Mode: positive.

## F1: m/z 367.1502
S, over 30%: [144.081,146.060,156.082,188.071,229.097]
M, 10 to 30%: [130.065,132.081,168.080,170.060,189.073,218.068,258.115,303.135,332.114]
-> Level 3: C17H22N2O7 | [M+H]+ | 1-beta-D-Glucopyranosyl-L-tryptophan or isomer | NC(Cc1cn(C2OC(CO)C(O)C(O)C2O)c2ccccc12)C(=O)O. (Nucleosides, nucleotides, and analogues / Nucleoside and nucleotide analogues). Eluted at 0.8 min.
Annotated peaks: 130.065 = C9H8N+ | 132.081 = C9H10N+ | 144.081 = C10H10N+ | 146.060 = C9H8NO+ | 156.082 = C11H10N+ | 170.060 = C11H8NO+ | 188.071 = C11H10NO2+ | 218.068 = C8H12NO6+ | 258.115 = C15H16NO3+ | 303.135 = C16H19N2O4+ loss of CH2O2 + H2O | 332.114 = C17H18NO6+ loss of H2O + NH3

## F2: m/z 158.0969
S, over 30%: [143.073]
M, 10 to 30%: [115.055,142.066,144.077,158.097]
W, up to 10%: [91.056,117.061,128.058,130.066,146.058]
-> Composition C11H12N+; not identified further. May be an in-source fragment. Eluted at 1.9 min.
Annotated peaks: 115.055 = C9H7+ loss of C2H5N | 130.066 = C9H8N+ loss of C2H4 | 142.066 = C10H8N+ loss of CH4 | 143.073 = C10H9N+• | 158.097 = precursor

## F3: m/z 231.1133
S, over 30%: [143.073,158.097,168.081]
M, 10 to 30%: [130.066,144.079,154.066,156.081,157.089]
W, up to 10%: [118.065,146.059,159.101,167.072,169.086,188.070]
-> Tetrahydroharman-3-carboxylic acid, C13H14N2O2, [M+H]+, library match (level 2). SMILES CC1NC(C(=O)O)Cc2c1[nH]c1ccccc21. (Alkaloids and derivatives / Harmala alkaloids). Eluted at 1.9 min.
Annotated peaks: 118.065 = C8H8N+ | 130.066 = C9H8N+ indolylmethyl (quinolinium) | 143.073 = C10H9N+• | 154.066 = C11H8N+ loss of C2H7NO2 | 156.081 = C11H10N+ loss of C2H5NO2 | 157.089 = C11H11N+• | 158.097 = C11H12N+ loss of C2H3NO2 | 168.081 = C12H10N+ loss of CH5NO2

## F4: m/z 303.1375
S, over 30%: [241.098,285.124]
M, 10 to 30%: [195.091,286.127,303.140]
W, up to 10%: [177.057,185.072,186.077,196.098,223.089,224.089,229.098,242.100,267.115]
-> Not annotated. Eluted at 2.2 min.

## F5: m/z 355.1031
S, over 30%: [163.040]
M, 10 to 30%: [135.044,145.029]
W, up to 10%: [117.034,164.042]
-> C16H18O9, seen as [M+H]+. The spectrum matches Chlorogenic Acid, O=C(C=Cc1ccc(O)c(O)c1)OC1CC(O)(C(=O)O)CC(O)C1O (MSI level 2). The isomer Cryptochlorogenic acid (O=C(C=Cc1ccc(O)c(O)c1)OC1C(O)CC(O)(C(=O)O)CC1O) fits about as well. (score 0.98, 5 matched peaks). Eluted at 2.2 min.
Annotated peaks: 117.034 = C8H5O+ | 135.044 = C8H7O2+ | 145.029 = C9H5O2+ | 163.040 = C9H7O3+

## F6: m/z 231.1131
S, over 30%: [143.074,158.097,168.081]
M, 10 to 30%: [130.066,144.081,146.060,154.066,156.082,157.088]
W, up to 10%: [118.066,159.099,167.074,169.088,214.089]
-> Putatively Tetrahydroharman-3-carboxylic acid (C13H14N2O2, [M+H]+): CC1NC(C(=O)O)Cc2c1[nH]c1ccccc21 Isomers are not excluded. Class: Harmala alkaloids. Eluted at 2.6 min.
Annotated peaks: 118.066 = C8H8N+ | 130.066 = C9H8N+ indolylmethyl (quinolinium) | 143.074 = C10H9N+• | 144.081 = C10H10N+ loss of C3H5NO2 | 146.060 = C9H8NO+ loss of C4H7NO | 154.066 = C11H8N+ loss of C2H7NO2 | 156.082 = C11H10N+ loss of C2H5NO2 | 158.097 = C11H12N+ loss of C2H3NO2 | 168.081 = C12H10N+ loss of CH5NO2

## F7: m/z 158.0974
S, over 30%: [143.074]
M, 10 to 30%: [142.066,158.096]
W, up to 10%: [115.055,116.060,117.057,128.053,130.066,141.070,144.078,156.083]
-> Composition C11H12N+; not identified further. May be an in-source fragment. Eluted at 3.0 min.
Annotated peaks: 115.055 = C9H7+ loss of C2H5N | 130.066 = C9H8N+ loss of C2H4 | 142.066 = C10H8N+ loss of CH4 | 143.074 = C10H9N+• | 158.096 = precursor

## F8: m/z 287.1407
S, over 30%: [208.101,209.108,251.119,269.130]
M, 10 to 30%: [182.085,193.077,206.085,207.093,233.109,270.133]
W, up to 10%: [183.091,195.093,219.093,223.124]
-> Ion C16H19N2O3+, likely [M+H]+ of C16H18N2O3; structure open. Eluted at 3.2 min.
Annotated peaks: 182.085 = C12H10N2+• | 193.077 = C13H9N2+ loss of C3H10O3 | 195.093 = C13H11N2+ loss of C3H8O3 | 206.085 = C14H10N2+• | 207.093 = C14H11N2+ loss of C2H8O3 | 208.101 = C14H12N2+• | 209.108 = C14H13N2+ loss of C2H6O3 | 219.093 = C15H11N2+ loss of CH8O3 | 223.124 = C15H15N2+ loss of CH2O2 + H2O | 233.109 = C16H13N2+ loss of 3 H2O | 251.119 = C16H15N2O+ loss of 2 H2O | 269.130 = C16H17N2O2+ loss of H2O
Chance of each structure for C16H18N2O3 [M+H]+: 0.07 5-(9H-pyrido[3,4-b]indol-1-yl)pentane-1,2,5-triol, OCC(O)CCC(O)c1nccc2c1[nH]c1ccccc12 (in silico) | 0.05 CC(C(O)CO)C(O)c1nccc2c1[nH]c1ccccc12 (in silico) | 0.03 OCC(O)C(O)CCc1nccc2c1[nH]c1ccccc12 (in silico) | 0.85 other

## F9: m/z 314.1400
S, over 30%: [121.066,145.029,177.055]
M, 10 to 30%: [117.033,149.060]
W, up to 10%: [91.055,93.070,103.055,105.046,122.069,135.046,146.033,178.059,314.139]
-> Level 2: feruloyltyramine | C18H19NO4 | [M+H]+ | COc1cc(C=CC(=O)NCCc2ccc(O)cc2)ccc1O A positional isomer or stereoisomer could give the same spectrum. Class: Phenols. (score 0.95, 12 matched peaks). Eluted at 4.4 min.
Annotated peaks: 91.055 = C7H7+ benzyl/tropylium | 93.070 = C7H9+ | 103.055 = C8H7+ | 121.066 = C8H9O+ | 145.029 = C9H5O2+ | 149.060 = C9H9O2+ | 177.055 = C10H9O3+ feruloyl acylium | 314.139 = precursor

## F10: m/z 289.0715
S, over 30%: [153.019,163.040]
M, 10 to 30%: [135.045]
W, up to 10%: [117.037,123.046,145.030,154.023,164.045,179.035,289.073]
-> Neutral formula C15H12O6 ([M+H]+); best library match Eriodictyol, SMILES O=C1CC(c2ccc(O)c(O)c2)Oc2cc(O)cc(O)c21. The spectrum does not separate it from 3-(3,4-Dihydroxyphenyl)-1-(2,4,6-trihydroxyphenyl)prop-2-en-1-one (O=C(C=Cc1ccc(O)c(O)c1)c1c(O)cc(O)cc1O). (Flavonoids). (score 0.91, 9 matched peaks). Eluted at 4.5 min.
Annotated peaks: 135.045 = C8H7O2+ | 153.019 = C7H5O4+ | 163.040 = C9H7O3+ | 179.035 = C9H7O4+ | 289.073 = precursor

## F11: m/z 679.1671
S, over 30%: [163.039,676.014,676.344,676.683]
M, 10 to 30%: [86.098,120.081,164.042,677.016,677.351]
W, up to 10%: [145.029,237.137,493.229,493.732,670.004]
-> Unassigned. Eluted at 4.7 min.

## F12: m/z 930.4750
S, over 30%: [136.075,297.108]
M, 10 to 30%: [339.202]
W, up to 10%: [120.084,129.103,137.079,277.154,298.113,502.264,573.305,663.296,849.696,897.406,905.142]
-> No annotation. Eluted at 4.8 min.

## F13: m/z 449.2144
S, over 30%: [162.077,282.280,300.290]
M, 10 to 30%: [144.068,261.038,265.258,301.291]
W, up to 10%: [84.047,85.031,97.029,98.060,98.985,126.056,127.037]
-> No annotation. Eluted at 5.7 min.

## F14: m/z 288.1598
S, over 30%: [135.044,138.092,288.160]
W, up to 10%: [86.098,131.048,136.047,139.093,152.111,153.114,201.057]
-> Putatively Piperanine (C17H21NO3, [M+H]+): c12ccc(CCC=CC(=O)N3CCCCC3)cc1OCO2. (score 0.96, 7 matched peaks). Eluted at 6.0 min.
Annotated peaks: 135.044 = C8H7O2+ methylenedioxybenzyl or methoxybenzoyl | 138.092 = C8H12NO+ | 288.160 = precursor

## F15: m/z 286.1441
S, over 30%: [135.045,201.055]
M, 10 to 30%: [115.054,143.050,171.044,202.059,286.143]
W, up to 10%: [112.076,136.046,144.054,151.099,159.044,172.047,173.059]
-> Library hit: Piperine; C17H19NO3; [M+H]+; O=C(C=CC=Cc1ccc2c(c1)OCO2)N1CCCCC1. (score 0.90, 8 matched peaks). Eluted at 6.0 min.
Annotated peaks: 112.076 = C6H10NO+ | 115.054 = C9H7+ | 135.045 = C8H7O2+ | 143.050 = C10H7O+ | 159.044 = C10H7O2+ | 171.044 = C11H7O2+ | 201.055 = C12H9O3+ loss of C5H11N | 286.143 = precursor

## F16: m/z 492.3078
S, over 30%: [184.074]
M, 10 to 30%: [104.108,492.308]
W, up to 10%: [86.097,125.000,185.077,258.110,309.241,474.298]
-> Fragments are those of a lysophosphatidylcholine. Mass fits LPC 16:2, C24H46NO7P, as [M+H]+. The chain is known only by its carbons and double bonds. Eluted at 6.3 min.
Annotated peaks: 104.108 = C5H14NO+ | 125.000 = C2H6O4P+ | 184.074 = C5H15NO4P+ | 492.308 = precursor

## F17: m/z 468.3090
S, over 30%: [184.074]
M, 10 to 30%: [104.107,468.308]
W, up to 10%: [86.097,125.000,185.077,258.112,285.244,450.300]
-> [M+H]+ of LPC 14:0, C22H46NO7P (rule-based lipid annotation). Eluted at 6.4 min.
Annotated peaks: 86.097 = C5H12N+ | 104.107 = C5H14NO+ | 125.000 = C2H6O4P+ | 184.074 = C5H15NO4P+ | 285.244 = C17H33O3+ | 468.308 = precursor

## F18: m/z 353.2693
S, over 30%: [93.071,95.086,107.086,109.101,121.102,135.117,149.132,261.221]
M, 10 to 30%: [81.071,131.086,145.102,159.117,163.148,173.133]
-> Composition C21H37O4+; not identified further. Likely class: Fatty Acyls. Eluted at 6.4 min.
Annotated peaks: 81.071 = C6H9+ | 93.071 = C7H9+ | 95.086 = C7H11+ | 107.086 = C8H11+ | 109.101 = C8H13+ | 121.102 = C9H13+ | 131.086 = C10H11+ | 135.117 = C10H15+ | 145.102 = C11H13+ | 149.132 = C11H17+ | 159.117 = C12H15+ | 163.148 = C12H19+ | 173.133 = C13H17+ | 261.221 = C18H29O+ loss of C3H8O3

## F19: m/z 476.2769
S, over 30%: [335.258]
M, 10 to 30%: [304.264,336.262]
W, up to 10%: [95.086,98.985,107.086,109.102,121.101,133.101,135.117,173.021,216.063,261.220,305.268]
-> LPE 18:3, C23H42NO7P, [M+H]+; lysophosphatidylethanolamine by its class-specific fragments. Eluted at 6.5 min.
Annotated peaks: 95.086 = C7H11+ | 109.102 = C8H13+ | 121.101 = C9H13+ | 135.117 = C10H15+ | 304.264 = C20H34NO+ | 335.258 = C21H35O3+

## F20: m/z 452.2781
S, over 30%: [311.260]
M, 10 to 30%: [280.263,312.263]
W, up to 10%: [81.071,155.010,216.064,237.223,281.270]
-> Fragments are those of a lysophosphatidylethanolamine. Mass fits LPE 16:1, C21H42NO7P, as [M+H]+. The chain is known only by its carbons and double bonds. Eluted at 6.6 min.
Annotated peaks: 81.071 = C6H9+ | 155.010 = C3H8O5P+ | 237.223 = C16H29O+ | 311.260 = C19H35O3+

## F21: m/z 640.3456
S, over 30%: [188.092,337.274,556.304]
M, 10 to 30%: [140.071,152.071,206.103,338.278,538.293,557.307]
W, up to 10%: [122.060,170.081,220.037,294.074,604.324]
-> Ion C29H55NO12P+, likely [M+H]+ of C29H54NO12P; structure open. Likely class: Glycerophospholipids. Eluted at 6.7 min.
Annotated peaks: 122.060 = C7H8NO+ | 140.071 = C7H10NO2+ | 152.071 = C8H10NO2+ | 170.081 = C8H12NO3+ | 188.092 = C8H14NO4+ | 206.103 = C8H16NO5+ | 220.037 = C7H11NO5P+ | 294.074 = C10H17NO7P+ | 337.274 = C21H37O3+ | 538.293 = C28H45NO7P+ | 556.304 = C28H47NO8P+ loss of CH8O4
Chance of each structure for C29H54NO12P [M+H]+: 0.44 CCCCCC=CCC=CCCCCCCCC(=O)OCC(O)COP(=O)(O)OCCNCC1(O)OCC(O)C(O)C1O | 0.27 CCCCCC=CCC=CCCCCCCCC(=O)OC(CO)COP(=O)(O)OCCNCC1(O)OCC(O)C(O)C1O | 0.06 Hexosyl LPE 18:2, CCCCCC=CCC=CCCCCCCCC(=O)OC(CO)COP(=O)(O)OCCNC1OC(CO)C(O)C(O)C1O | 0.23 other

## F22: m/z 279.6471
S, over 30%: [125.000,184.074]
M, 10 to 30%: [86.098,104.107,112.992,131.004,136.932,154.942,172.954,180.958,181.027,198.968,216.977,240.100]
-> No confident match or formula. Eluted at 6.7 min.

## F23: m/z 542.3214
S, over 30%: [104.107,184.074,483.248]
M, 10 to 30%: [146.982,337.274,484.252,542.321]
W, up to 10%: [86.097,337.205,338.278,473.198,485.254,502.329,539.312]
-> Ion C26H50NNaO7P+, likely [M+Na]+ of C26H50NO7P; structure open. Eluted at 6.8 min.
Annotated peaks: 86.097 = C5H12N+ | 104.107 = C5H14NO+ | 146.982 = C2H5NaO4P+ | 483.248 = C23H41NaO7P+ loss of C3H9N

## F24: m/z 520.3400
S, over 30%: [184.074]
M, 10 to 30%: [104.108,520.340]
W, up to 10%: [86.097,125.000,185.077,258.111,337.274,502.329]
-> lysophosphatidylcholine; LPC 18:2; C26H50NO7P; [M+H]+. Eluted at 6.8 min.
Annotated peaks: 104.108 = C5H14NO+ | 125.000 = C2H6O4P+ | 184.074 = C5H15NO4P+ | 502.329 = C26H49NO6P+ loss of H2O | 520.340 = precursor

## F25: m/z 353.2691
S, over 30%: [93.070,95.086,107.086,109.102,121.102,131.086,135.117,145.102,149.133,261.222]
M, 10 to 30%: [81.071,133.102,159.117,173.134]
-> Composition C21H37O4+; not identified further. Likely class: Fatty Acyls. Eluted at 6.9 min.
Annotated peaks: 93.070 = C7H9+ | 95.086 = C7H11+ | 107.086 = C8H11+ | 109.102 = C8H13+ | 121.102 = C9H13+ | 131.086 = C10H11+ | 133.102 = C10H13+ | 135.117 = C10H15+ | 145.102 = C11H13+ | 149.133 = C11H17+ | 159.117 = C12H15+ | 173.134 = C13H17+ | 261.222 = C18H29O+ loss of C3H8O3

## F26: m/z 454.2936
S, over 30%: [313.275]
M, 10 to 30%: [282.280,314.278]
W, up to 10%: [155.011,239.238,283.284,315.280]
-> Level 3: LPE 16:0 | C21H44NO7P | [M+H]+. Eluted at 7.0 min.
Annotated peaks: 282.280 = C18H36NO+ | 313.275 = C19H37O3+

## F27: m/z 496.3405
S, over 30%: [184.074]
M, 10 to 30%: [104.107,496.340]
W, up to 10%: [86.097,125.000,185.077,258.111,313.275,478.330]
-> [M+H]+ of LPC 16:0, C24H50NO7P (rule-based lipid annotation). Eluted at 7.0 min.
Annotated peaks: 86.097 = C5H12N+ | 104.107 = C5H14NO+ | 125.000 = C2H6O4P+ | 184.074 = C5H15NO4P+ | 313.275 = C19H37O3+ | 478.330 = C24H49NO6P+ loss of H2O | 496.340 = precursor

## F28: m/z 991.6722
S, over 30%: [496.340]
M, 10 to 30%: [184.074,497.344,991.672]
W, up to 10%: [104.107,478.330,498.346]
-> Composition C48H101N2O14P2+; not identified further. Likely class: Glycerophospholipids. Eluted at 7.0 min.
Annotated peaks: 104.107 = C5H14NO+ | 184.074 = C5H15NO4P+ | 991.672 = precursor

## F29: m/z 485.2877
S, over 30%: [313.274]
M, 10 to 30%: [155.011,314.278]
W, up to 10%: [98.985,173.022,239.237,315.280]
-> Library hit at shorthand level: LPG 16:0 | C22H45O9P | [M+H]+. Eluted at 7.1 min.
Annotated peaks: 155.011 = C3H8O5P+ | 173.022 = C3H10O6P+ | 239.237 = C16H31O+ | 313.274 = C19H37O3+

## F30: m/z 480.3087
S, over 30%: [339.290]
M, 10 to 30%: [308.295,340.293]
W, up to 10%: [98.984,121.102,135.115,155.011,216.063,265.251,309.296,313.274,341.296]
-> LPE 18:1, C23H46NO7P, [M+H]+; lysophosphatidylethanolamine by its class-specific fragments. Eluted at 7.1 min.
Annotated peaks: 155.011 = C3H8O5P+ | 308.295 = C20H38NO+ | 339.290 = C21H39O3+

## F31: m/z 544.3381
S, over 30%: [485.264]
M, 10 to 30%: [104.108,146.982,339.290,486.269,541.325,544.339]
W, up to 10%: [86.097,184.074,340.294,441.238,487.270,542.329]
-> C26H52NO7P, [M+Na]+: LPC 18:1 or an isomer (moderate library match). (lysophosphatidylcholine). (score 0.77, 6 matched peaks). Eluted at 7.2 min.
Annotated peaks: 86.097 = C5H12N+ | 104.108 = C5H14NO+ | 146.982 = C2H5NaO4P+ | 441.238 = C21H39NaO6P+ | 485.264 = C23H43NaO7P+ loss of C3H9N | 544.339 = precursor

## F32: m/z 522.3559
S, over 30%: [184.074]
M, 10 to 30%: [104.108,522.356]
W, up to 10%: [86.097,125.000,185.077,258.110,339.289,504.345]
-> Lipid: LPC 18:1 (C26H52NO7P, [M+H]+). Eluted at 7.2 min.
Annotated peaks: 104.108 = C5H14NO+ | 125.000 = C2H6O4P+ | 184.074 = C5H15NO4P+ | 339.289 = C21H39O3+ | 504.345 = C26H51NO6P+ loss of H2O | 522.356 = precursor

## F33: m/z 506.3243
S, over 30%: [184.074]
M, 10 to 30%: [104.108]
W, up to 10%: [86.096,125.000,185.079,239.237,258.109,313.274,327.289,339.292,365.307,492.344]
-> LPC 17:2, C25H48NO7P, [M+H]+; lysophosphatidylcholine by its class-specific fragments. The chain is known only by its carbons and double bonds. Eluted at 7.3 min.
Annotated peaks: 104.108 = C5H14NO+ | 125.000 = C2H6O4P+ | 184.074 = C5H15NO4P+ | 313.274 = C19H37O3+

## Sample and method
Source given for the study: food metagenome
Mass spectrometer: maXis
Study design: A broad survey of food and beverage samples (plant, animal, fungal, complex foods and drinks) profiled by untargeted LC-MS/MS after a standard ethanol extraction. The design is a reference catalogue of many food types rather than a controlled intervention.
Material: Tomato_catsup
Food category: food_source_plant
Method: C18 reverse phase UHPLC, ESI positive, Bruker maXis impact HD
Setting: solid material, frozen
Extract: ethanol-water (19:1)
Data set: GFOP - Food - Beverage - Data set 1
